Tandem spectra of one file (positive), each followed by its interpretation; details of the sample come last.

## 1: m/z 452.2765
44.0492:18(C2H6N+) 62.0593:25(C2H8NO+) 83.0862:6(C6H11+) 97.1004:5(C7H13+) 198.0506:3 311.2581:97(C19H35O3+) 391.2248:9(C19H36O6P+ (C2H7NO lost)) 409.2313:4(C19H38O7P+ (C2H5N lost)) 434.2657:42(C21H41NO6P+ (H2O lost)) 452.2764:100(C21H43NO7P+ (precursor))
Level 3: LPE 16:1 | C21H42NO7P | [M+H]+. It comes off at 598 s.

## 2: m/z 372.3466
56.0496:7(C3H6N+) 60.0439:100(C2H6NO+) 88.0762:49(C4H10NO+) 90.0545:6(C3H8NO2+) 268.2979:6(C18H38N+) 292.2990:11(C20H38N+ (C2H8O3 lost)) 298.3094:8(C19H40NO+ (C3H6O2 lost)) 310.3102:53(C20H40NO+ (C2H6O2 lost)) 328.3199:27(C20H42NO2+ (C2H4O lost)) 354.3359:10(C22H44NO2+ (H2O lost))
Ion formula probably C22H46NO3+. It comes off at 652 s.

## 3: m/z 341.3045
43.0532:41(C3H7+) 57.0328:63(C3H5O+) 57.0695:100(C4H9+) 67.0540:22(C5H7+) 71.0849:37(C5H11+) 83.0851:30(C6H11+) 85.1010:26(C6H13+) 95.0851:41(C7H11+) 187.1696:22(C11H23O2+) 341.3051:87(C21H41O3+ (precursor))
The ion is C21H41O3+. Likely class: Glycerolipids. It comes off at 811 s.

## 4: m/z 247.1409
42.0227:22 85.0630:58 175.0474:16(C7H8N2NaO2+ (C5H12 lost)) 187.0507:95 192.9686:18 204.0864:13(C9H13N2NaO2+•) 215.1137:100(C11H16N2NaO+ (CH4O lost)) 229.1300:37(C12H18N2NaO+ (H2O lost)) 230.1376:91(C12H19N2NaO+•) 247.1401:63(C12H20N2NaO2+ (precursor))
The ion is C12H20N2NaO2+. Another ion of the same compound would help confirm this. It comes off at 587 s.

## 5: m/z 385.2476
69.0690:17(C5H9+) 115.0853:16(C5H11N2O+) 121.0651:17(C8H9O+) 131.0489:11(C9H7O+) 131.0837:10 135.1164:10(C10H15+) 173.0979:10 183.0774:18 229.1581:100(C16H21O+) 385.2468:16(C23H33N2O3+ (precursor))
Likely formula C23H32N2O3 ([M+H]+, ion C23H33N2O3+). It comes off at 580 s.

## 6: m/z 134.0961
42.0333:22(C2H4N+ (C7H8 lost)) 56.0483:8(C3H6N+ (C6H6 lost)) 65.0384:53(C5H5+ (C4H7N lost)) 77.0380:53(C6H5+ (C3H7N lost)) 91.0540:100(C7H7+ (C2H5N lost)) 92.0581:6 103.0532:7(C8H7+ (CH5N lost)) 104.0483:14(C7H6N+ (C2H6 lost)) 117.0573:16 118.0649:69(C8H8N+ (CH4 lost))
The ion is C9H12N+. It comes off at 630 s.

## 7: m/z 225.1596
123.0539:5(C6H7N2O+) 137.0701:28(C7H9N2O+ (C5H12O lost)) 165.1022:36(C9H13N2O+ (C3H8O lost)) 166.1096:18(C9H14N2O+•) 179.1177:26(C10H15N2O+ (C2H6O lost)) 182.1049:12(C9H14N2O2+•) 193.1331:100(C11H17N2O+ (CH4O lost)) 207.1501:15 208.1574:16(C12H20N2O+•) 225.1600:69(C12H21N2O2+ (precursor))
The ion is C12H21N2O2+. It comes off at 547 s.

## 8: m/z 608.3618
495.2805:7 506.3307:5 546.3252:6 550.3596:4 562.3603:5 564.3354:23 565.3365:5 580.3671:26(C27H51N5NaO7+ (CO lost)) 590.3538:14(C28H49N5NaO7+ (H2O lost)) 608.3602:100(C28H51N5NaO8+ (precursor))
Likely formula C28H51N5O8 ([M+Na]+, ion C28H51N5NaO8+). Another ion of the same compound would help confirm this. It comes off at 569 s.

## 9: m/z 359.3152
41.0377:8(C3H5+) 43.0536:68(C3H7+) 55.0538:20(C4H7+) 57.0695:100(C4H9+) 67.0536:15(C5H7+) 69.0691:18(C5H9+) 71.0848:31(C5H11+) 81.0695:6(C6H9+) 85.1010:13(C6H13+) 95.0849:29(C7H11+)
Likely formula C21H42O4 ([M+H]+, ion C21H43O4+). It comes off at 808 s.

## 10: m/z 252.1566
83.0118:8(C4H3O2+) 83.0281:1 170.1540:12(C10H20NO+ (C2H3NaO2 lost)) 192.1364:13(C10H19NNaO+ (C2H4O2 lost)) 211.1420:5 252.1569:100(C12H23NNaO3+ (precursor))
The ion is C12H23NNaO3+. It comes off at 461 s.

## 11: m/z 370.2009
43.0167:17(C2H3O+) 109.1034:17 147.1163:17(C11H15+) 226.0868:16(C14H12NO2+) 229.1228:14(C15H17O2+) 233.1175:86(C14H17O3+) 324.1939:17(C21H26NO2+ (CH2O2 lost)) 334.1794:61(C22H24NO2+ (2 H2O lost)) 352.1911:100(C22H26NO3+ (H2O lost)) 370.2050:14
The ion is C22H28NO4+. It comes off at 669 s.

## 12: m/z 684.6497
60.0441:98(C2H6NO+) 186.2231:26 247.2394:18 264.2671:47(C18H34N+) 270.2790:19(C17H36NO+) 271.2775:11 282.2802:100(C18H36NO+) 283.2621:18(C18H35O2+) 300.2896:46(C18H38NO2+) 630.6099:13
The ion is C42H86NO5+. It comes off at 983 s.

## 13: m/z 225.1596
123.0560:10 137.0711:40(C7H9N2O+ (C5H12O lost)) 165.1028:27(C9H13N2O+ (C3H8O lost)) 166.1095:16(C9H14N2O+•) 179.1184:12(C10H15N2O+ (C2H6O lost)) 189.1379:9(C12H17N2+ (2 H2O lost)) 193.1333:100(C11H17N2O+ (CH4O lost)) 207.1494:15(C12H19N2O+ (H2O lost)) 208.1580:18 225.1601:52(C12H21N2O2+ (precursor))
The ion is C12H21N2O2+. It comes off at 483 s.

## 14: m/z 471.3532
86.0961:100(C5H12N+) 87.0986:5 162.0891:6 199.1807:58(C11H23N2O+) 227.1754:80(C12H23N2O2+) 245.1860:64(C12H25N2O3+) 255.1668:5(C8H23N4O5+) 295.2355:8(C17H31N2O2+) 340.2581:14(C18H34N3O3+) 425.3444:6
Likely formula C24H46N4O5 ([M+H]+, ion C24H47N4O5+). It comes off at 442 s.

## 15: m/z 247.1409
75.0266:23 79.9802:20 107.0470:14(C5H8NaO+) 174.0022:30 186.0746:22 215.1157:100(C11H16N2NaO+ (CH4O lost)) 216.1180:11 229.1319:56(C12H18N2NaO+ (H2O lost)) 230.1387:64(C12H19N2NaO+•) 247.1409:88(C12H20N2NaO2+ (precursor))
The ion is C12H20N2NaO2+. Likely class: Diazines. Another ion of the same compound would help confirm this. It comes off at 489 s.

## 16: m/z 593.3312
72.0809:73(C4H10N+) 204.1374:94(C13H18NO+) 303.2059:77(C18H27N2O2+) 317.1860:55(C18H25N2O3+) 331.2002:88(C19H27N2O3+) 362.2081:99 367.2020:72(C22H27N2O3+) 395.1962:64(C23H27N2O4+) 430.2692:100(C24H36N3O4+) 494.2665:91
Likely formula C33H44N4O6 ([M+H]+, ion C33H45N4O6+). It comes off at 573 s.

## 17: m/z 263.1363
58.0648:33(C3H8N+) 129.1371:10 140.0345:34(C6H6NO3+) 159.0501:7 174.0760:10(C8H11N2NaO+•) 191.0789:100(C8H12N2NaO2+ (C4H8O lost)) 229.0974:5 263.1381:22(C12H20N2NaO3+ (precursor))
Likely formula C12H20N2O3 ([M+Na]+, ion C12H20N2NaO3+). Another ion of the same compound would help confirm this. It comes off at 584 s.

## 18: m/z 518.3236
80.9476:4 86.0965:8(C5H12N+) 104.1070:63(C5H14NO+) 105.1108:3 161.9915:4 184.0724:100(C5H15NO4P+) 184.8884:3 258.1104:7 500.3136:19(C26H47NO6P+ (H2O lost)) 518.3239:96(C26H49NO7P+ (precursor))
LPC 18:3, C26H48NO7P, [M+H]+; lysophosphatidylcholine by its class-specific fragments. It comes off at 595 s.

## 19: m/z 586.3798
170.1897:40(C11H24N+) 189.0867:31(C7H13N2O4+) 276.1187:31(C10H18N3O6+) 283.2750:38(C17H35N2O+) 372.2426:30(C13H34N5O7+) 455.2866:100 540.3765:36(C27H50N5O6+ (CH2O2 lost)) 550.3608:55(C28H48N5O6+ (2 H2O lost)) 568.3729:38 586.3847:30(C28H52N5O8+ (precursor))
Likely formula C28H51N5O8 ([M+H]+, ion C28H52N5O8+). It comes off at 569 s.

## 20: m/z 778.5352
43.0165:5 86.0958:43(C5H12N+) 123.1157:4(C9H15+) 146.9812:100(C2H5NaO4P+) 149.1311:4 237.2183:4 465.2328:7 573.4894:20 595.4696:67 719.4678:5
Likely formula C42H78NO8P ([M+Na]+, ion C42H78NNaO8P+). It comes off at 886 s.

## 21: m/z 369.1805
42.0324:4 77.0368:4 103.0532:3 105.0685:7(C8H9+) 119.0721:8 120.0805:100(C8H10N+) 127.0334:4 130.0665:6 131.0487:10(C9H7O+) 134.0963:91(C9H12N+)
Likely formula C21H24N2O4 ([M+H]+, ion C21H25N2O4+). It comes off at 450 s.
Chance of each structure for C21H24N2O4 [M+H]+: CC(=O)NC(Cc1ccccc1)C(=O)N(C)C(Cc1ccccc1)C(=O)O (in silico): 0.11 | none of these: 0.89

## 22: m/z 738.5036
120.9646:1 164.0081:22(C2H8NNaO4P+) 245.2231:1 439.2185:1(C21H37NaO6P+) 575.5048:2(C37H67O4+) 597.4848:7 615.4926:1(C37H68NaO5+) 695.4596:15(C37H69NaO8P+ (C2H5N lost)) 696.4659:2 738.5034:100(C39H74NNaO8P+ (precursor))
Likely formula C39H74NO8P ([M+Na]+, ion C39H74NNaO8P+). Likely class: Glycerophospholipids. It comes off at 908 s.

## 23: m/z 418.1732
134.0967:31(C9H12N+) 162.0900:11(C10H12NO+) 211.0840:15(C11H12N2NaO+) 212.0678:24(C11H11NNaO2+) 230.0771:35(C11H13NNaO3+) 329.1631:10 372.1678:49(C21H23N3NaO2+ (CH2O2 lost)) 373.1520:39(C21H22N2NaO3+ (CH3NO lost)) 390.1792:28(C21H25N3NaO3+ (CO lost)) 418.1731:100(C22H25N3NaO4+ (precursor))
Likely formula C22H25N3O4 ([M+Na]+, ion C22H25N3NaO4+). It comes off at 495 s.

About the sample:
Species: Aspergillus section Flavi
MS platform: Agilent Quadrupole Time-of-Flight LC/MS
Material: agar culture plugs
Medium: Czapek yeast agar (CYA)
Time: 7 days
Extract: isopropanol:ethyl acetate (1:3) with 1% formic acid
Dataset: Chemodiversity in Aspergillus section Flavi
